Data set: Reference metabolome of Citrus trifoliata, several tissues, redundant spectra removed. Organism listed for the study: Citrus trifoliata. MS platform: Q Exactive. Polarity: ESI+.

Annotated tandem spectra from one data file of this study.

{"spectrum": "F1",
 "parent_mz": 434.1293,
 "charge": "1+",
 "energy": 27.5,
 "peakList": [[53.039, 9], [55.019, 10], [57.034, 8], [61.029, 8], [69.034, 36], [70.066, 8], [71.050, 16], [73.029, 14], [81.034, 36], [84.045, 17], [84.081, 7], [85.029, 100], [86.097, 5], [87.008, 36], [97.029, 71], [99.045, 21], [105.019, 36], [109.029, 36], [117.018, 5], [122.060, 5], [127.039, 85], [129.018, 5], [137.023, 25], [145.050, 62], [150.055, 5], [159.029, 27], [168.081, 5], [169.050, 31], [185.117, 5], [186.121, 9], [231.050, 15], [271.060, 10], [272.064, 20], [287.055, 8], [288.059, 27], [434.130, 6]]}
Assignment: Main product ions: 145.050 C6H9O4+, 127.039 C6H7O3+, 97.029 C5H5O2+, 85.029 C4H5O2+. Likely formula C17H20O12 ([M+NH4]+, ion C17H24NO12+).

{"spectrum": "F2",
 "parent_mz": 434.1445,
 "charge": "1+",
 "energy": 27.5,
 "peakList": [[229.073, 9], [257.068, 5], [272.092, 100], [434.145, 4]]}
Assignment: Ion formula C21H24NO9+; adduct and structure open.

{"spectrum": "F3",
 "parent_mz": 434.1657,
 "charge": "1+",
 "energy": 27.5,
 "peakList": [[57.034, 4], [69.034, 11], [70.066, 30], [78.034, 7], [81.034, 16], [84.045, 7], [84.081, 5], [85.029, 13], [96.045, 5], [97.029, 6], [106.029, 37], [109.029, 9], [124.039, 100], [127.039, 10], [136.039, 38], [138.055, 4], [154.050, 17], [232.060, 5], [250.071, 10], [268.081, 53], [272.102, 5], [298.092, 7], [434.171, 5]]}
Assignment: Assigned ions: 268.081 C12H14NO6+, 154.050 C7H8NO3+, 136.039 C7H6NO2+, 124.039 C6H6NO2+, 106.029 C6H4NO+, 70.066 C4H8N+. Likely formula C18H27NO11 ([M+H]+, ion C18H28NO11+).

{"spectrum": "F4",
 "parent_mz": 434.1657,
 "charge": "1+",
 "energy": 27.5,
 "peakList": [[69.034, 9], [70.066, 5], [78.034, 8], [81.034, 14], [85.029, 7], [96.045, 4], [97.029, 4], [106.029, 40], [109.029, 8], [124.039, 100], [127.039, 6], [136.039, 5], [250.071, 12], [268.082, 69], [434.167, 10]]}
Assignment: Fragments: 268.082 C12H14NO6+, 124.039 C6H6NO2+. Likely formula C18H27NO11 ([M+H]+, ion C18H28NO11+).

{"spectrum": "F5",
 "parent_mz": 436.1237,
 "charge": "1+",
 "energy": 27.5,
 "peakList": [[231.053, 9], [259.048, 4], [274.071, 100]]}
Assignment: Ion formula C20H22NO10+; adduct and structure open.

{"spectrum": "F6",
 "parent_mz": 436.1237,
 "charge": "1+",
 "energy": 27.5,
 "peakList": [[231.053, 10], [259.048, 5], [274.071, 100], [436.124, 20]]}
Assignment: Likely formula C20H21NO10 ([M+H]+, ion C20H22NO10+).

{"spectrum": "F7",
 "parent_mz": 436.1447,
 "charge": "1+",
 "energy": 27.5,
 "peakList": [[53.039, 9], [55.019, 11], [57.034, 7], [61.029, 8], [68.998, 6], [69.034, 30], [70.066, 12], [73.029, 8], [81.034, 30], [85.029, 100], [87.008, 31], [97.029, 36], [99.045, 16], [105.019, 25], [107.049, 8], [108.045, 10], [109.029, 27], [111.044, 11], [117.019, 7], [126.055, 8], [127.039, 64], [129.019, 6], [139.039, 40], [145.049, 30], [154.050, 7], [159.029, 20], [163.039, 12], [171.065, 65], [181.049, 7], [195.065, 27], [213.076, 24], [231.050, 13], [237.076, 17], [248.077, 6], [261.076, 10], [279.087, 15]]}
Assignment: Peaks explained: 171.065 C8H11O4+, 139.039 C7H7O3+, 127.039 C6H7O3+, 85.029 C4H5O2+. Likely formula C17H22O12 ([M+NH4]+, ion C17H26NO12+). Likely class: Organooxygen compounds.
Ranked candidates for C17H22O12 [M+NH4]+: COc1cc(OC2OC(COC(=O)CC(=O)O)C(O)C(O)C2O)cc(OC)c1O (in silico) 20% | other 80%

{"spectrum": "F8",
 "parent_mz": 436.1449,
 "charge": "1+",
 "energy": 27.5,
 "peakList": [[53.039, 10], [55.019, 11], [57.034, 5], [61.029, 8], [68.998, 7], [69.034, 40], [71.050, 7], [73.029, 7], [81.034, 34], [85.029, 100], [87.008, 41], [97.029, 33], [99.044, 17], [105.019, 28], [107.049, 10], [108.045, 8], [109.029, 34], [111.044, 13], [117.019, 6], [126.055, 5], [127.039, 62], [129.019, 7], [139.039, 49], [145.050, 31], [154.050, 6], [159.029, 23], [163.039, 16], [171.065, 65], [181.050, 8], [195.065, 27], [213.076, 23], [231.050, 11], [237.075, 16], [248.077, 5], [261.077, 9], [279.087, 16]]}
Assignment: Likely formula C17H22O12 ([M+NH4]+, ion C17H26NO12+).
Ranked candidates for C17H22O12 [M+NH4]+: COc1cc(OC2OC(COC(=O)CC(=O)O)C(O)C(O)C2O)cc(OC)c1O (in silico) 20% | other 80%

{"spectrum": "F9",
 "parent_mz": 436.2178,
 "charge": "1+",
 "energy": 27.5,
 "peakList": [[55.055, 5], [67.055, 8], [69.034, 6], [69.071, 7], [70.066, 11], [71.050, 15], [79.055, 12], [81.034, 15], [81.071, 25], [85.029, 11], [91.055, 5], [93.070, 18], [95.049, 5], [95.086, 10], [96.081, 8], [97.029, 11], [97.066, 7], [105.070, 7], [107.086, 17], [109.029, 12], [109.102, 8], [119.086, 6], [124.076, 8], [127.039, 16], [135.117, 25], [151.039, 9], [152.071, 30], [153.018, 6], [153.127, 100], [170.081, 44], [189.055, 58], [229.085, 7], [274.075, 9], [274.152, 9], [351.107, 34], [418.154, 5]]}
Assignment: Fragments: 189.055 C11H9O3+, 170.081 C8H12NO3+, 153.127 C10H17O+, 152.071 C8H10NO2+, 135.117 C10H15+, 81.071 C6H9+. Ion formula C19H34NO10+; adduct and structure open.

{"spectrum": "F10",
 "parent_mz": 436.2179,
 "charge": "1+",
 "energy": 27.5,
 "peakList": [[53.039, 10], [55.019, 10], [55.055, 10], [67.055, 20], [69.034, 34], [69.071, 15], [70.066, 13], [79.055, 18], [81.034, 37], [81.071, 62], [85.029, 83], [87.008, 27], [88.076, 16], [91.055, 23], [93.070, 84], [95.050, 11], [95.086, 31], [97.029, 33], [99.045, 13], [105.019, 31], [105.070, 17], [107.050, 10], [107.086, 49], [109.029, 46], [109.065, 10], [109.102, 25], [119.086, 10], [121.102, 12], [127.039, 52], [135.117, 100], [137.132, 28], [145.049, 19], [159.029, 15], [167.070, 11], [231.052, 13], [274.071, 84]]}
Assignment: Likely formula C19H30O10 ([M+NH4]+, ion C19H34NO10+).
Ranked candidates for C19H30O10 [M+NH4]+: CC(C)C1=CC(OC2OC(COC(=O)CC(=O)O)C(O)C(O)C2O)C(C)(O)CC1 10% | CC(C)C1=C(OC2OC(COC(=O)CC(=O)O)C(O)C(O)C2O)CC(C)(O)CC1 4% | other 86%

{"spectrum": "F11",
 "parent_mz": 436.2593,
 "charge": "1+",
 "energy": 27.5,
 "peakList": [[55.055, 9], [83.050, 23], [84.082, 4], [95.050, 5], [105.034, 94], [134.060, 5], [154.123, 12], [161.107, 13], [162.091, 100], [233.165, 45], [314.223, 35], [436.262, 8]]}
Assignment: Fragments: 233.165 C14H21N2O+, 162.091 C10H12NO+, 105.034 C7H5O+. Likely formula C26H33N3O3 ([M+H]+, ion C26H34N3O3+). Likely class: Benzene and substituted derivatives.

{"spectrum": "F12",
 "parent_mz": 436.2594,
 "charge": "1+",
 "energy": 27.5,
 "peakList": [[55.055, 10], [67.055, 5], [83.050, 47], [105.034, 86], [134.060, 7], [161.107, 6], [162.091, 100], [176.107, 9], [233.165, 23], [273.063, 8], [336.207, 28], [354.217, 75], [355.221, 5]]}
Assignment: Fragments: 354.217 C21H28N3O2+, 162.091 C10H12NO+, 105.034 C7H5O+, 83.050 C5H7O+. Likely formula C26H33N3O3 ([M+H]+, ion C26H34N3O3+).

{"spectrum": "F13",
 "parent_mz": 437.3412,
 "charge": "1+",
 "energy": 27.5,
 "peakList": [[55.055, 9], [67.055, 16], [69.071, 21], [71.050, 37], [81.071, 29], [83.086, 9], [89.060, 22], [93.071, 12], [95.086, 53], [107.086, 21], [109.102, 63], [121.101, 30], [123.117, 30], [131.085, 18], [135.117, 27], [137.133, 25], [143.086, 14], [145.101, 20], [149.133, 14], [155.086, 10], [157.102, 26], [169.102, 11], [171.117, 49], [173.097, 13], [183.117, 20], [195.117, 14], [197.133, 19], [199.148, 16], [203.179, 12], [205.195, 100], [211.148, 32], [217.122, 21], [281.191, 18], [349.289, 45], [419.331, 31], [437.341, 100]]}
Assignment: Ion formula C30H45O2+; adduct and structure open.

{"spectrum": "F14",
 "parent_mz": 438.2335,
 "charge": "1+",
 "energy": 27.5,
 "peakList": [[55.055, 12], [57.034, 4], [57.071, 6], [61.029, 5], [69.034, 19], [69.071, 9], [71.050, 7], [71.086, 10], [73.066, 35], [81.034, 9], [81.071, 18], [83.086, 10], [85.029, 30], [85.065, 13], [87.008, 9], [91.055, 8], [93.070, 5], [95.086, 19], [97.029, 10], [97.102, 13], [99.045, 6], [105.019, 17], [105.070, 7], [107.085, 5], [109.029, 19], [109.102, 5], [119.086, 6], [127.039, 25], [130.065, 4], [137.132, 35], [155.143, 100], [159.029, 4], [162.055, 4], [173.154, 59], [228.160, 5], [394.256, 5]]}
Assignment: Likely formula C19H32O10 ([M+NH4]+, ion C19H36NO10+).

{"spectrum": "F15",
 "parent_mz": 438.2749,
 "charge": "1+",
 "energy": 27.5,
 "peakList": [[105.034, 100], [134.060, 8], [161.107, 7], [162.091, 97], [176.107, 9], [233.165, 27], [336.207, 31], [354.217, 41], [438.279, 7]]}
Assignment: Likely formula C26H35N3O3 ([M+H]+, ion C26H36N3O3+).

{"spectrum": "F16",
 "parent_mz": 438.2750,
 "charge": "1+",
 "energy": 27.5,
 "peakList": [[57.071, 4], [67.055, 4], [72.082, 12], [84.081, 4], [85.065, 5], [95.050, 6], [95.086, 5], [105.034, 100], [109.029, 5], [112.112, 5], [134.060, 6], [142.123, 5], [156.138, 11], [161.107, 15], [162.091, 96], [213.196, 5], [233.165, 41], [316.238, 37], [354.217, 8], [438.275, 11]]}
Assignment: Likely formula C26H35N3O3 ([M+H]+, ion C26H36N3O3+).

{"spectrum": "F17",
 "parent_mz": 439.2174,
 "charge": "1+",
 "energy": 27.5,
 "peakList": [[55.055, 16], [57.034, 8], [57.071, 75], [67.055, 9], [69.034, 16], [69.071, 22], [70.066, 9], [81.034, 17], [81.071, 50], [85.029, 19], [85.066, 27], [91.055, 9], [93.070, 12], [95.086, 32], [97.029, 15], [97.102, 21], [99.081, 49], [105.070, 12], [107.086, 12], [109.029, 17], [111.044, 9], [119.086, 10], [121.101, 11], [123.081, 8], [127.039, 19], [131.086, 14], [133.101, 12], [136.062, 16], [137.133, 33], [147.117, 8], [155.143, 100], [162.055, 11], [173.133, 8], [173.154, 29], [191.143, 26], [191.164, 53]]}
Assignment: Likely formula C19H34O11 ([M+H]+, ion C19H35O11+).

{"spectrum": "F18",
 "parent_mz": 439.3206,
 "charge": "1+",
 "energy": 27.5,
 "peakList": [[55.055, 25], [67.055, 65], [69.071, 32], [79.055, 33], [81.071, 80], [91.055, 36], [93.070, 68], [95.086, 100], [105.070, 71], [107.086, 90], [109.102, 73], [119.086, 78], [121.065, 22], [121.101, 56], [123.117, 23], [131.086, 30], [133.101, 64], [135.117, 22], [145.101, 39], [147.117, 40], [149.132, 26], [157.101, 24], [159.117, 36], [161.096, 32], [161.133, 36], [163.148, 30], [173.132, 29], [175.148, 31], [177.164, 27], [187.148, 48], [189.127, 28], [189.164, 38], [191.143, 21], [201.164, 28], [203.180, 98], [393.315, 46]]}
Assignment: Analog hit: enoxolone | CC1(C(=O)O)CCC2(C)CCC3(C)C(=CC(=O)C4C5(C)CCC(O)C(C)(C)C5CCC43C)C2C1 | [M+H-H2O]+ | delta -14.0157 | -CH2. That gives C29H43O3+. The link is tentative.
